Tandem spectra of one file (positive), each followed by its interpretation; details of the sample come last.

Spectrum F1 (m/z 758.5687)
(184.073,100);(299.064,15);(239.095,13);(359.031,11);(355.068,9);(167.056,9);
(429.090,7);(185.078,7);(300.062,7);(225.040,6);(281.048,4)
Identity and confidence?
Level 3: PC 34:2 | C42H80NO8P | [M+H]+. It comes off at 692 s.
Peak assignments: 299.064: C13H16O6P+

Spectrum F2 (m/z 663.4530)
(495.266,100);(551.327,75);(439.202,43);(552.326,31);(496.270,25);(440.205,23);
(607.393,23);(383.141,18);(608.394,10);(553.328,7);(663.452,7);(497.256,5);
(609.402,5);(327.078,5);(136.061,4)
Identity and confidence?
C42H63O4P, seen as [M+H]+. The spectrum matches Tris(2,4-di-tert-butylphenyl)phosphate, O(c1ccc(C(C)(C)C)cc1C(C)(C)C)P(=O)(Oc1ccc(C(C)(C)C)cc1C(C)(C)C)Oc1ccc(C(C)(C)C)cc1C(C)(C)C (MSI level 2). Compound class: Organic acids and derivatives > Organic phosphoric acids and derivatives. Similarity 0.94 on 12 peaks. It comes off at 642 s.
Peak assignments: 663.452: C42H64O4P+ (precursor); 609.402: C38H58O4P+ (C4H6 lost); 607.393: C38H56O4P+ (C4H8 lost); 551.327: C34H48O4P+; 495.266: C30H40O4P+; 439.202: C26H32O4P+; 383.141: C22H24O4P+

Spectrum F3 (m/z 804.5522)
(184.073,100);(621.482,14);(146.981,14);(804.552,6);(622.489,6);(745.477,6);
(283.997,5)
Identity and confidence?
Lipid PC 38:7 (C46H78NO8P, [M+H]+); chains and positions are not fixed. It comes off at 517 s.
Peak assignments: 804.552: C46H79NO8P+ (precursor); 745.477: C43H70O8P+ (C3H9N lost); 622.489: C37H69NO4P+

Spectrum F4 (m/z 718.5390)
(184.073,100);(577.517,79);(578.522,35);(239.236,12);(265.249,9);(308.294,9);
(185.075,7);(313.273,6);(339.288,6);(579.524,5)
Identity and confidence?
Ion formula C39H77NO8P+; adduct and structure open. Class: Glycerophospholipids. It comes off at 561 s.
Peak assignments: 577.517: C37H69O4+; 339.288: C21H39O3+; 313.273: C19H37O3+; 308.294: C20H38NO+; 239.236: C16H31O+

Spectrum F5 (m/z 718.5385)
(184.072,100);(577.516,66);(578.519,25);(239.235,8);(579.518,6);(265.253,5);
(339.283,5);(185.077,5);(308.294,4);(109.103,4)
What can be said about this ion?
Ion formula C39H77NO8P+; adduct and structure open. Class: Glycerophospholipids. It comes off at 559 s.
Peak assignments: 577.516: C37H69O4+; 308.294: C20H38NO+; 265.253: C18H33O+; 239.235: C16H31O+

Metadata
MS platform: maXis
Sample metadata: run type: blank
Study: S aureus infection biomarkers
MassIVE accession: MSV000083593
